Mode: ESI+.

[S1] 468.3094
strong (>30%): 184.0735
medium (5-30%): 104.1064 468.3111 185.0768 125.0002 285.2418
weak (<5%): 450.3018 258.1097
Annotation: Main product ions: 285.2418 C17H33O3+, 184.0735 C5H15NO4P+, 125.0002 C2H6O4P+, 104.1064 C5H14NO+. Level 3: LPC 14:0 | C22H46NO7P | [M+H]+. Elutes at 384 s.

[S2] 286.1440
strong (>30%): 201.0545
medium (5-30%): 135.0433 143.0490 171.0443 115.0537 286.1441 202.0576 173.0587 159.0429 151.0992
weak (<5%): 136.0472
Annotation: Main product ions: 201.0545 C12H9O3+, 171.0443 C11H7O2+, 143.0490 C10H7O+, 135.0433 C8H7O2+. Level 2: Piperine | C17H19NO3 | [M+H]+ | C1CCN(C(=O)C=CC=Cc2ccc3c(c2)OCO3)CC1 No standard was run, so an isomer is possible. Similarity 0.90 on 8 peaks. Elutes at 362 s.

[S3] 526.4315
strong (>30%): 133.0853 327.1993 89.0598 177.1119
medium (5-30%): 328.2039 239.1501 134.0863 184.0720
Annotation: Ion C27H60NO8+, likely [M+NH4]+ of C27H56O8; structure open. Confidence 0.97. Elutes at 488 s.
Structure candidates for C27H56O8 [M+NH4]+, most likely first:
- 0.19 CCCCCCCCCCCCCOCCOCCOCCOCCOCCOCCOCCO
- 0.10 CCCCCCCCCCCC(C)OCCOCCOCCOCCOCCOCCOCCO (in silico)
- 0.71 something else

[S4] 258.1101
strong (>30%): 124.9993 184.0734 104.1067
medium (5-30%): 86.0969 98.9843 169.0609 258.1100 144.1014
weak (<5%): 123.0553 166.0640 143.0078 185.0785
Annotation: C8H20NO6P, seen as [M+H]+. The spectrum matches Glycero-3-phosphocholine, C[N+](C)(C)CCOP(=O)([O-])OCC(O)CO (MSI level 2). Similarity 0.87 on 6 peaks. Elutes at 20 s.

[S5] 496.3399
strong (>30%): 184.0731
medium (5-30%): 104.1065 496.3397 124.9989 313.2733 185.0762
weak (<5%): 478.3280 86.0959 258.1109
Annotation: Fragments: 478.3280 C24H49NO6P+, 313.2733 C19H37O3+, 184.0731 C5H15NO4P+, 124.9989 C2H6O4P+, 104.1065 C5H14NO+, 86.0959 C5H12N+. Fragments are those of a lysophosphatidylcholine. Mass fits LPC 16:0, C24H50NO7P, as [M+H]+. Elutes at 422 s.

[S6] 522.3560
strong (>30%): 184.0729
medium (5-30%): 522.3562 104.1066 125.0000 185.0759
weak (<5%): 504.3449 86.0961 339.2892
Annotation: Peaks explained: 504.3449 C26H51NO6P+, 184.0729 C5H15NO4P+, 125.0000 C2H6O4P+, 104.1066 C5H14NO+. [M+H]+ of LPC 18:1, C26H52NO7P (rule-based lipid annotation). Double-bond position and branching are not determined. Elutes at 432 s.

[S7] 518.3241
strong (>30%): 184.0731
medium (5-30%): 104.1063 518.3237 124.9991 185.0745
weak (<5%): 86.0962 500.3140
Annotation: Assigned ions: 184.0731 C5H15NO4P+, 104.1063 C5H14NO+. LPC 18:3, C26H48NO7P, [M+H]+; lysophosphatidylcholine by its class-specific fragments. Elutes at 391 s.

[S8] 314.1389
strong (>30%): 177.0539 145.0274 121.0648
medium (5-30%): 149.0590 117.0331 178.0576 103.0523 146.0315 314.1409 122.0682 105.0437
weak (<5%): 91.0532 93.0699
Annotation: Diagnostic: 177.0539 feruloyl acylium. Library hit: feruloyltyramine; C18H19NO4; [M+H]+; COc1cc(C=CC(=O)NCCc2ccc(O)cc2)ccc1O. Isomers are not excluded. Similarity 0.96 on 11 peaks. Elutes at 267 s.

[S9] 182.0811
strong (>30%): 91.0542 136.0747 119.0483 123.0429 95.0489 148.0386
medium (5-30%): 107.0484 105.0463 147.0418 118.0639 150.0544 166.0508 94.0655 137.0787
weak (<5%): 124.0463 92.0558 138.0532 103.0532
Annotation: Neutral losses: CH2O2 (formic acid (or H2O + CO)) to 136.0747. Marker ions: 136.0747 tyrosine immonium, 91.0542 benzyl/tropylium. Level 3: C9H11NO3 | [M+H]+ | Tyrosine or isomer | NC(Cc1ccc(O)cc1)C(=O)O. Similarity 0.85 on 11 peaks. Elutes at 24 s.

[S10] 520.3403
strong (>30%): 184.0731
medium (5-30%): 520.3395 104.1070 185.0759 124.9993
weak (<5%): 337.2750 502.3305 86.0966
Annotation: Lipid: LPC 18:2 (C26H50NO7P, [M+H]+). The chain is known only by its carbons and double bonds. Elutes at 409 s.

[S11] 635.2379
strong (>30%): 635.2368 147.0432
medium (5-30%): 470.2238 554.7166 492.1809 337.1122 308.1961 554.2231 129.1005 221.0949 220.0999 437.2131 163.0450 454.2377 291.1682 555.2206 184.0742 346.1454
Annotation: Unknown. Elutes at 272 s.

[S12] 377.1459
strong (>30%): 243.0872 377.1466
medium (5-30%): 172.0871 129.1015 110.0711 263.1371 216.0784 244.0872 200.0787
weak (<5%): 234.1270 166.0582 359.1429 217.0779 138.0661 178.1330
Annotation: Assigned ions: 243.0872 C12H11N4O2+, 172.0871 C10H10N3+, 129.1015 C6H13N2O+, 110.0711 C5H8N3+. C17H20N4O6, seen as [M+H]+; assigned to Riboflavin, Cc1cc2nc3c(=O)[nH]c(=O)nc-3n(CC(O)C(O)C(O)CO)c2cc1C. Confidence 0.90. Elutes at 196 s.
Structure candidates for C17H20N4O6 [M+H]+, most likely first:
- 0.90 Riboflavin, Cc1cc2nc3c(=O)[nH]c(=O)nc-3n(CC(O)C(O)C(O)CO)c2cc1C
- 0.10 something else

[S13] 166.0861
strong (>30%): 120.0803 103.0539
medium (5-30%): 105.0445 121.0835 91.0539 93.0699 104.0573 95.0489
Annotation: The precursor loses CH2O2 (formic acid (or H2O + CO)) to 120.0803, C2H5NO2 (glycine) to 91.0539. Marker ions: 120.0803 phenylalanine immonium, 91.0539 benzyl/tropylium. C9H11NO2, seen as [M+H]+. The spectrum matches Phenylalanine, NC(Cc1ccccc1)C(=O)O (MSI level 2). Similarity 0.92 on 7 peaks. Elutes at 27 s.

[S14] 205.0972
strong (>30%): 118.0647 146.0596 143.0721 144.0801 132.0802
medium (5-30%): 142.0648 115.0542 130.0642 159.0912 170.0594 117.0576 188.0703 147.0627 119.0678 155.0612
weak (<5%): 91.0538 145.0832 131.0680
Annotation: Fragment formulas: 146.0596 C9H8NO+, 118.0647 C8H8N+. [M+H]+, C11H12N2O2, NC(Cc1c[nH]c2ccccc12)C(=O)O, Tryptophan [level 2] Regioisomers cannot be ruled out by MS2. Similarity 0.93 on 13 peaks. Elutes at 50 s.

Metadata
Source given for the study: food metagenome
Acquired on: maXis
Preparation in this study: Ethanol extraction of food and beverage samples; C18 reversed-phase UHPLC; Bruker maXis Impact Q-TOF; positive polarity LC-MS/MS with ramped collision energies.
Material: food and beverage
Extract: ethanol
Method: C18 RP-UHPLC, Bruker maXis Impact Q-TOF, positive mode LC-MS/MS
Dataset: Global Foodomics dataset 3500
Tags: food
